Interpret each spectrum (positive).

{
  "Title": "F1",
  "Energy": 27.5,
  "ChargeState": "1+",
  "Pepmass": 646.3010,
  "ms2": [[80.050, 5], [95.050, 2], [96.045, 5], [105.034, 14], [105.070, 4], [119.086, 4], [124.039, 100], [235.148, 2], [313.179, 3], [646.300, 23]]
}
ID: The ion is C37H44NO9+.
Assigned peaks: 646.300 precursor; 124.039 C6H6NO2+; 119.086 C9H11+; 105.034 C7H5O+; 96.045 C5H6NO+; 80.050 C5H6N+

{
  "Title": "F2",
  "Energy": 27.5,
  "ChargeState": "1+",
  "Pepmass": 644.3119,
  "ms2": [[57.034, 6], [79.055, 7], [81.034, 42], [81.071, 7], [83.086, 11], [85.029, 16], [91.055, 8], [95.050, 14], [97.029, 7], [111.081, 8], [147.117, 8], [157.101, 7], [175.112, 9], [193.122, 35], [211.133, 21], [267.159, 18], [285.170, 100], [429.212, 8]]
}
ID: Likely formula C27H46O16 ([M+NH4]+, ion C27H50NO16+).
Assigned peaks: 285.170 C15H25O5+; 267.159 C15H23O4+; 211.133 C12H19O3+; 193.122 C12H17O2+; 175.112 C12H15O+; 157.101 C12H13+; 147.117 C11H15+; 111.081 C7H11O+; 97.029 C5H5O2+; 95.050 C6H7O+; 91.055 C7H7+; 85.029 C4H5O2+; 83.086 C6H11+; 81.071 C6H9+; 81.034 C5H5O+; 79.055 C6H7+; 57.034 C3H5O+

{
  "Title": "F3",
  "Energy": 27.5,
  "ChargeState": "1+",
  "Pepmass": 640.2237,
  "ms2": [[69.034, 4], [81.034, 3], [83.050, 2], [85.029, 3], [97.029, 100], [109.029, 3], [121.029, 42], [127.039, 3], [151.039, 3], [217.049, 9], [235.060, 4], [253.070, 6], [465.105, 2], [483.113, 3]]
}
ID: Likely formula C29H34O15 ([M+NH4]+, ion C29H38NO15+).
Candidates for C29H34O15 [M+NH4]+, with the chance of each: O=C(O)CC(=O)OCC1OC(OCCc2ccccc2)C(OC2OCC(O)(COC(=O)c3ccc(O)cc3)C2O)C(O)C1O (in silico), p=0.13; CCc1ccc(OC2OC(COC(=O)CC(=O)O)C(O)C(O)C2OC2OCC(O)(COC(=O)c3ccc(O)cc3)C2O)cc1 (in silico), p=0.03; none of these, p=0.84
Assigned peaks: 253.070 C12H13O6+; 235.060 C12H11O5+; 217.049 C12H9O4+; 121.029 C7H5O2+; 97.029 C5H5O2+; 69.034 C4H5O+

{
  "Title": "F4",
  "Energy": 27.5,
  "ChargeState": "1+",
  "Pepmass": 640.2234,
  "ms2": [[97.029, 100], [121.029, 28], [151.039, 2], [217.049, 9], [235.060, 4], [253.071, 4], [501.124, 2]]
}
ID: Likely formula C29H34O15 ([M+NH4]+, ion C29H38NO15+).
Candidates for C29H34O15 [M+NH4]+, with the chance of each: O=C(O)CC(=O)OCC1OC(OCCc2ccccc2)C(OC2OCC(O)(COC(=O)c3ccc(O)cc3)C2O)C(O)C1O (in silico), p=0.13; CCc1ccc(OC2OC(COC(=O)CC(=O)O)C(O)C(O)C2OC2OCC(O)(COC(=O)c3ccc(O)cc3)C2O)cc1 (in silico), p=0.03; none of these, p=0.84
Assigned peaks: 253.071 C12H13O6+; 217.049 C12H9O4+; 121.029 C7H5O2+; 97.029 C5H5O2+

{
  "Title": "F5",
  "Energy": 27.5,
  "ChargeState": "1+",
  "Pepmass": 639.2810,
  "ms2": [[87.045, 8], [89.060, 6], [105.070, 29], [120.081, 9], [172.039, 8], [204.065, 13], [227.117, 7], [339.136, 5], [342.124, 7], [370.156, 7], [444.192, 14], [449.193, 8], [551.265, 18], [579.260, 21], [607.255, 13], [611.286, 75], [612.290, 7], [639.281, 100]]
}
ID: Likely formula C36H38N4O7 ([M+H]+, ion C36H39N4O7+).
Assigned peaks: 639.281 precursor; 611.286 C35H39N4O6+ loss of CO; 607.255 C35H35N4O6+ loss of CH4O; 579.260 C34H35N4O5+ loss of C2H4O2; 551.265 C33H35N4O4+ loss of C3H4O3; 444.192 C26H26N3O4+; 370.156 C23H20N3O2+; 342.124 C21H16N3O2+; 227.117 C14H15N2O+; 204.065 C11H10NO3+; 172.039 C10H6NO2+; 120.081 C8H10N+; 105.070 C8H9+; 87.045 C4H7O2+

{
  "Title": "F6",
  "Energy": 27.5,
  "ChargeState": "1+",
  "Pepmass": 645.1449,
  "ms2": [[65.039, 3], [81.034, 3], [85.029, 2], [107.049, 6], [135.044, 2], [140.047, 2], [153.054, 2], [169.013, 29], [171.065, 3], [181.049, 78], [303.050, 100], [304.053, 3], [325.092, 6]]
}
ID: The ion is C30H29O16+.
Assigned peaks: 325.092 C15H17O8+; 303.050 C15H11O7+; 181.049 C9H9O4+; 169.013 C7H5O5+; 107.049 C7H7O+

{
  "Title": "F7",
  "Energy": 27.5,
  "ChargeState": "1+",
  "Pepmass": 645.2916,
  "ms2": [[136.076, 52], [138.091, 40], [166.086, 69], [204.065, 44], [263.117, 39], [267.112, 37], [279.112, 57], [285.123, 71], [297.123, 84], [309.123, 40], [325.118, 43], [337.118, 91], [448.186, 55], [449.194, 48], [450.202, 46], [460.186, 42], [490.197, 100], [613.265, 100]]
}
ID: Likely formula C35H40N4O8 ([M+H]+, ion C35H41N4O8+). Class: Tetrapyrroles and derivatives.
Candidates for C35H40N4O8 [M+H]+, with the chance of each: C=CC1=C(C)C(Cc2[nH]c(C3c4[nH]c(Cc5[nH]c(C=O)c(C)c5CCO)c(C)c4C(=O)C3C(=O)OC)c(CCC(=O)O)c2C)NC1=O, p=0.43; none of these, p=0.57
Assigned peaks: 613.265 C34H37N4O7+ loss of CH4O; 490.197 C27H28N3O6+; 460.186 C26H26N3O5+; 450.202 C25H28N3O5+; 449.194 C22H29N2O8+; 448.186 C25H26N3O5+; 337.118 C19H17N2O4+; 325.118 C18H17N2O4+; 309.123 C18H17N2O3+; 297.123 C17H17N2O3+; 285.123 C16H17N2O3+; 279.112 C17H15N2O2+; 267.112 C16H15N2O2+; 204.065 C11H10NO3+; 166.086 C9H12NO2+; 138.091 C8H12NO+; 136.076 C8H10NO+

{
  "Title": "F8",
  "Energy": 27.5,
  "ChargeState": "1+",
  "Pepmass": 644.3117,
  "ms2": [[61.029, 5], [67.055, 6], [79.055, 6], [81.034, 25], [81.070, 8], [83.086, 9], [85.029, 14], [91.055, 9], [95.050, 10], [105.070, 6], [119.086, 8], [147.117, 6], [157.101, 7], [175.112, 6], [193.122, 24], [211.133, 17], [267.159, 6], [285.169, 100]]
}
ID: Likely formula C27H46O16 ([M+NH4]+, ion C27H50NO16+).
Assigned peaks: 285.169 C15H25O5+; 267.159 C15H23O4+; 211.133 C12H19O3+; 193.122 C12H17O2+; 175.112 C12H15O+; 157.101 C12H13+; 147.117 C11H15+; 119.086 C9H11+; 105.070 C8H9+; 95.050 C6H7O+; 91.055 C7H7+; 85.029 C4H5O2+; 83.086 C6H11+; 81.070 C6H9+; 81.034 C5H5O+; 79.055 C6H7+; 67.055 C5H7+; 61.029 C2H5O2+

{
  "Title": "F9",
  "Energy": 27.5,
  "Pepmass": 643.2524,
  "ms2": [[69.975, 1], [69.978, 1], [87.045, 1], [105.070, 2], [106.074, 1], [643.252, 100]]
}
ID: No annotation.

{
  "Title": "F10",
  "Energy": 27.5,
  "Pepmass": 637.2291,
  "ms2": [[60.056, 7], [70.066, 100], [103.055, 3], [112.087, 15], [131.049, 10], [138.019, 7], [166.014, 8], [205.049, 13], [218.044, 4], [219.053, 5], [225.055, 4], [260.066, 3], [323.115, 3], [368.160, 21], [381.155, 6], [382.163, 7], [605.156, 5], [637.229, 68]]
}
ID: Not annotated.

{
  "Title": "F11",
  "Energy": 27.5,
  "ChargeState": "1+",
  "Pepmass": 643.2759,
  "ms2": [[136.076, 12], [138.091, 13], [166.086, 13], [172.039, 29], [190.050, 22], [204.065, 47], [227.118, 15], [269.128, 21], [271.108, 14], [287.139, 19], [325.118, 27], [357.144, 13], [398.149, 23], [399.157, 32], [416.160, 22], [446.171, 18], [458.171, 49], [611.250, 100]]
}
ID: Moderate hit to Ep-PxB-6, C=CC1=C(C)C(=Cc2[nH]c(C3c4[nH]c(Cc5[nH]c(C=O)c(C)c5CCO)c(C)c4C(=O)C3C(=O)OC)c(CCC(=O)O)c2C)NC1=O; C35H38N4O8 as [M+H]+. The formula is firmer than the structure.
Assigned peaks: 611.250 C34H35N4O7+ loss of CH4O; 458.171 C26H24N3O5+; 446.171 C25H24N3O5+; 416.160 C24H22N3O4+; 399.157 C24H21N3O3+•; 398.149 C24H20N3O3+; 357.144 C19H21N2O5+; 325.118 C18H17N2O4+; 287.139 C16H19N2O3+; 271.108 C15H15N2O3+; 269.128 C16H17N2O2+; 227.118 C14H15N2O+; 204.065 C11H10NO3+; 190.050 C10H8NO3+; 172.039 C10H6NO2+; 166.086 C9H12NO2+; 138.091 C8H12NO+; 136.076 C8H10NO+

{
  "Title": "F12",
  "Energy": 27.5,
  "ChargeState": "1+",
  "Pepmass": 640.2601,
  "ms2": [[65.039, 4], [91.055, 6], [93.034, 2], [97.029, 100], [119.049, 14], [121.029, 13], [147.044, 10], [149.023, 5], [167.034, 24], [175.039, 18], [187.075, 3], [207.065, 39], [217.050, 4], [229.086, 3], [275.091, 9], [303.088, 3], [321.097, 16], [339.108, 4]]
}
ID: Likely formula C30H38O14 ([M+NH4]+, ion C30H42NO14+).
Candidates for C30H38O14 [M+NH4]+, with the chance of each: COc1cc(C=CC(=O)OCC2(O)COC(OCC3OC(OCCc4ccccc4)C(O)C(O)C3O)C2O)cc(OC)c1O (in silico), p=0.11; none of these, p=0.89
Assigned peaks: 321.097 C16H17O7+; 275.091 C15H15O5+; 207.065 C11H11O4+; 175.039 C10H7O3+; 167.034 C8H7O4+; 149.023 C8H5O3+; 147.044 C9H7O2+; 121.029 C7H5O2+; 119.049 C8H7O+; 97.029 C5H5O2+; 91.055 C7H7+

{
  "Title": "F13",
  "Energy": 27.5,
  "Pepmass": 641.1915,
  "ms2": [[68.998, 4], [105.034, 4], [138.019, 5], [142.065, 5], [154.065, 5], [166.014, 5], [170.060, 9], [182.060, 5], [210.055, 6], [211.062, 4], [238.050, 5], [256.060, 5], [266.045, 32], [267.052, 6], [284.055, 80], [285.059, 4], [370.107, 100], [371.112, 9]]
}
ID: No annotation.

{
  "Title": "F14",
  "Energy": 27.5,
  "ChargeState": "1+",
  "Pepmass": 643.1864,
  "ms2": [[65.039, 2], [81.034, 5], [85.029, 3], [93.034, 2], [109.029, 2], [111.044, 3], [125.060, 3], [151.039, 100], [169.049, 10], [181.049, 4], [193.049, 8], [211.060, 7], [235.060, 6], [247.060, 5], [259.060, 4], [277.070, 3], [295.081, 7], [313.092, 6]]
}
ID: The ion is C28H35O17+.
Assigned peaks: 313.092 C14H17O8+; 295.081 C14H15O7+; 247.060 C13H11O5+; 235.060 C12H11O5+; 211.060 C10H11O5+; 193.049 C10H9O4+; 169.049 C8H9O4+; 151.039 C8H7O3+; 81.034 C5H5O+

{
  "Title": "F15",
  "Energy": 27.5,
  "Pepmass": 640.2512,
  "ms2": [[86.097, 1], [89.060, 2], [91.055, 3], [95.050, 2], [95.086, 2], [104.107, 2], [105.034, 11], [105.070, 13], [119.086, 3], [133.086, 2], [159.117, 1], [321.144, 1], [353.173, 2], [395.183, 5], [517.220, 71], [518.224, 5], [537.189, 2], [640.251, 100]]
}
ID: No confident match or formula.

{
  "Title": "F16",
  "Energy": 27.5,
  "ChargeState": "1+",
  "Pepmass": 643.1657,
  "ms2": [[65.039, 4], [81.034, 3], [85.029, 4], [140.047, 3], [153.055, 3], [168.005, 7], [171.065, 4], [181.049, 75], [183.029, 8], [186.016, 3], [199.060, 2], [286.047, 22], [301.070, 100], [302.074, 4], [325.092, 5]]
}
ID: Best formula C31H30O15 as [M+H]+; not identified further.
Assigned peaks: 325.092 C15H17O8+; 301.070 C16H13O6+; 286.047 C15H10O6+•; 183.029 C8H7O5+; 181.049 C9H9O4+; 65.039 C5H5+

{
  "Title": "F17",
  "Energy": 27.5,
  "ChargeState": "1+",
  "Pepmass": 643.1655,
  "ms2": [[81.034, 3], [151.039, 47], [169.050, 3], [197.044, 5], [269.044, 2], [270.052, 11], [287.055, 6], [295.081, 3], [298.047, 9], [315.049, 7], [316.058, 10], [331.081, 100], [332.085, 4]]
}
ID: Tentative composition C31H31O15+.
Assigned peaks: 331.081 C17H15O7+; 316.058 C16H12O7+•; 315.049 C16H11O7+; 287.055 C15H11O6+; 270.052 C15H10O5+•; 197.044 C9H9O5+; 151.039 C8H7O3+

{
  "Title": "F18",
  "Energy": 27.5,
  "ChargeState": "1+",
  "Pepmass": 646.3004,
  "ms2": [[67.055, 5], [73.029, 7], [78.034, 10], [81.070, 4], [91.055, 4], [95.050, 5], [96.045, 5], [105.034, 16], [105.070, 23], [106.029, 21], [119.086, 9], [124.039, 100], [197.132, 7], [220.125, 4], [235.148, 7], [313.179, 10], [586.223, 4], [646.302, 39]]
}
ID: Likely formula C37H43NO9 ([M+H]+, ion C37H44NO9+).
Assigned peaks: 646.302 precursor; 313.179 C20H25O3+; 235.148 C18H19+; 197.132 C15H17+; 124.039 C6H6NO2+; 119.086 C9H11+; 106.029 C6H4NO+; 105.070 C8H9+; 105.034 C7H5O+; 96.045 C5H6NO+; 95.050 C6H7O+; 78.034 C5H4N+; 73.029 C3H5O2+; 67.055 C5H7+

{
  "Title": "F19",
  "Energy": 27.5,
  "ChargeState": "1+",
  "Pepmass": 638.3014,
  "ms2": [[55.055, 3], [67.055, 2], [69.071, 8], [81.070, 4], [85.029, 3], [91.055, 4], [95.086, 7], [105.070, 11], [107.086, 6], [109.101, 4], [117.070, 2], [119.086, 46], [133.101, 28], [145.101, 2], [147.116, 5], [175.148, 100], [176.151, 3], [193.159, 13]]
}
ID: Likely formula C28H44O15 ([M+NH4]+, ion C28H48NO15+).
Assigned peaks: 193.159 C13H21O+; 175.148 C13H19+; 147.116 C11H15+; 133.101 C10H13+; 119.086 C9H11+; 109.101 C8H13+; 107.086 C8H11+; 105.070 C8H9+; 95.086 C7H11+; 91.055 C7H7+; 69.071 C5H9+

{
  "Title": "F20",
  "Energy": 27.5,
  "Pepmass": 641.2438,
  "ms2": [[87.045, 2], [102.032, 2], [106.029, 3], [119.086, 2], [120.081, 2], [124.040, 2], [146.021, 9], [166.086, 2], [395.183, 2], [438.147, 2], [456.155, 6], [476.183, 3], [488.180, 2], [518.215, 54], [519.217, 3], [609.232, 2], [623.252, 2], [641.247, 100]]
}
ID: Unknown.

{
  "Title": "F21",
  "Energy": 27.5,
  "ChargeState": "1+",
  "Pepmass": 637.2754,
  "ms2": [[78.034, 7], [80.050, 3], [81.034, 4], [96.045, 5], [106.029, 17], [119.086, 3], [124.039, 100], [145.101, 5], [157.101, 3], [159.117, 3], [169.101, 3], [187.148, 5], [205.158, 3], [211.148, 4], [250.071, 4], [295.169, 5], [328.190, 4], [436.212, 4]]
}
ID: Likely formula C34H40N2O10 ([M+H]+, ion C34H41N2O10+).
Assigned peaks: 436.212 C26H30NO5+; 328.190 C20H26NO3+; 295.169 C20H23O2+; 250.071 C12H12NO5+; 187.148 C14H19+; 145.101 C11H13+; 124.039 C6H6NO2+; 106.029 C6H4NO+; 96.045 C5H6NO+; 81.034 C5H5O+; 78.034 C5H4N+

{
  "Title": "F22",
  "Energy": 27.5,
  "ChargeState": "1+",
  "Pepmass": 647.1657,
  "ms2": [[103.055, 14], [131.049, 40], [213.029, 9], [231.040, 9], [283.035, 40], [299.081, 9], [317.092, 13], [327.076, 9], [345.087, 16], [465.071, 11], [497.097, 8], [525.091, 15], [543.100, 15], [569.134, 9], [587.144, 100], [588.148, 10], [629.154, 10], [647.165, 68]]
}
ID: Formula only (level 4): C29H23FN8O9, [M+H]+.
Assigned peaks: 647.165 precursor; 629.154 C29H22FN8O8+ loss of H2O; 587.144 C27H20FN8O7+ loss of C2H4O2; 569.134 C27H18FN8O6+ loss of C2H6O3; 543.100 C24H15N8O8+; 299.081 C12H8FN8O+; 231.040 C11H7N2O4+; 131.049 C9H7O+

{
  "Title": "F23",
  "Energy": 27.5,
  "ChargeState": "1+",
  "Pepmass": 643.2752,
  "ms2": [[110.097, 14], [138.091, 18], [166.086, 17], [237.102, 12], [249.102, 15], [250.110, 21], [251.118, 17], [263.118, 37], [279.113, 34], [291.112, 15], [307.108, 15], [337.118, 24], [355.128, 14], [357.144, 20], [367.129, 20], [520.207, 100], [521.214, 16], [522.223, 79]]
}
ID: Likely formula C35H38N4O8 ([M+H]+, ion C35H39N4O8+). Class: Tetrapyrroles and derivatives.
Assigned peaks: 522.223 C28H32N3O7+; 520.207 C28H30N3O7+; 367.129 C20H19N2O5+; 357.144 C19H21N2O5+; 355.128 C19H19N2O5+; 337.118 C19H17N2O4+; 307.108 C18H15N2O3+; 291.112 C18H15N2O2+; 279.113 C17H15N2O2+; 263.118 C17H15N2O+; 251.118 C16H15N2O+; 250.110 C16H14N2O+•; 249.102 C16H13N2O+; 237.102 C15H13N2O+; 166.086 C9H12NO2+; 138.091 C8H12NO+; 110.097 C7H12N+

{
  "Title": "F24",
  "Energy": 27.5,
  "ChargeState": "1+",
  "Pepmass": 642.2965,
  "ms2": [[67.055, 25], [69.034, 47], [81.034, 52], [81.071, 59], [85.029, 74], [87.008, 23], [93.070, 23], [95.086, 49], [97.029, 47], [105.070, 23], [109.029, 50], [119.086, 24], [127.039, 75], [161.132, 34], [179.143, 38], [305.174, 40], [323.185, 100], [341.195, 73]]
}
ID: Likely formula C27H44O16 ([M+NH4]+, ion C27H48NO16+).
Assigned peaks: 341.195 C18H29O6+; 323.185 C18H27O5+; 305.174 C18H25O4+; 179.143 C12H19O+; 161.132 C12H17+; 127.039 C6H7O3+; 119.086 C9H11+; 109.029 C6H5O2+; 105.070 C8H9+; 97.029 C5H5O2+; 95.086 C7H11+; 93.070 C7H9+; 87.008 C3H3O3+; 85.029 C4H5O2+; 81.071 C6H9+; 81.034 C5H5O+; 69.034 C4H5O+; 67.055 C5H7+

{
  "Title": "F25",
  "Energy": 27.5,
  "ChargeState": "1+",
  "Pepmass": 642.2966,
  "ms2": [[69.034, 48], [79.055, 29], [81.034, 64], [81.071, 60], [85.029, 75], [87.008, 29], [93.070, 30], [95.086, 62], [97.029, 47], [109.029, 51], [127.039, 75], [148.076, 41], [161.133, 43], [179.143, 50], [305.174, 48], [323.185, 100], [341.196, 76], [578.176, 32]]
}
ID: The ion is C27H48NO16+.
Assigned peaks: 341.196 C18H29O6+; 323.185 C18H27O5+; 305.174 C18H25O4+; 179.143 C12H19O+; 161.133 C12H17+; 127.039 C6H7O3+; 109.029 C6H5O2+; 97.029 C5H5O2+; 95.086 C7H11+; 93.070 C7H9+; 87.008 C3H3O3+; 85.029 C4H5O2+; 81.071 C6H9+; 81.034 C5H5O+; 79.055 C6H7+; 69.034 C4H5O+

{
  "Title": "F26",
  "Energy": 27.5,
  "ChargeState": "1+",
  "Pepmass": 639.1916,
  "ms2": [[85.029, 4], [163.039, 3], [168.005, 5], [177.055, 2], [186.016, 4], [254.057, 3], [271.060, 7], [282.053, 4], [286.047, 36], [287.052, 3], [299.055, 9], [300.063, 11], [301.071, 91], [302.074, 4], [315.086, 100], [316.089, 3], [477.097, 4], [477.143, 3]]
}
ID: Likely formula C29H34O16 ([M+H]+, ion C29H35O16+).
Assigned peaks: 315.086 C17H15O6+; 301.071 C16H13O6+; 300.063 C16H12O6+•; 299.055 C16H11O6+; 286.047 C15H10O6+•; 271.060 C15H11O5+

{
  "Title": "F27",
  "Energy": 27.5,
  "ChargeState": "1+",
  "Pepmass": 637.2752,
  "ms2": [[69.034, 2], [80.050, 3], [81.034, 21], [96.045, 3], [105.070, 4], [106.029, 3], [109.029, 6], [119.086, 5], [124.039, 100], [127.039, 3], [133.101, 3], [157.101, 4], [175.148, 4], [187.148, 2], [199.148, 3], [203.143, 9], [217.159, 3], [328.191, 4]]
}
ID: The ion is C34H41N2O10+.
Assigned peaks: 203.143 C14H19O+; 124.039 C6H6NO2+; 119.086 C9H11+; 109.029 C6H5O2+; 105.070 C8H9+; 81.034 C5H5O+

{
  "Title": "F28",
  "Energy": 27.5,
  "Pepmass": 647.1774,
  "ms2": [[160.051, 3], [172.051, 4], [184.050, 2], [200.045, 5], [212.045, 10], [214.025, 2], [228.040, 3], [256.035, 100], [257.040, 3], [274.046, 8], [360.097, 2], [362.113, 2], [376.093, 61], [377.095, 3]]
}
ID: Unassigned.

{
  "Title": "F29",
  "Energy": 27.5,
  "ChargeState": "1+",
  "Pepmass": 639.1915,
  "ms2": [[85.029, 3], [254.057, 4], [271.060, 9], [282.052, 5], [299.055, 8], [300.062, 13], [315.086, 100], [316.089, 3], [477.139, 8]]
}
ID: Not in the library, but it fragments like Spinacetin 3-gentiobioside (COc1cc(-c2oc3cc(O)c(OC)c(O)c3c(=O)c2OC2OC(COC3OC(CO)C(O)C(O)C3O)C(O)C(O)C2O)ccc1O) offset by -31.9898 = -O2. Likely C29H34O16, observed as [M+H]+. Likely change: two oxygens fewer. The scaffold is a hypothesis.
Assigned peaks: 477.139 C23H25O11+; 315.086 C17H15O6+; 300.062 C16H12O6+•; 299.055 C16H11O6+; 271.060 C15H11O5+; 85.029 C4H5O2+

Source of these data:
Study organism: Scutellaria barbata
MS platform: Q Exactive
Title: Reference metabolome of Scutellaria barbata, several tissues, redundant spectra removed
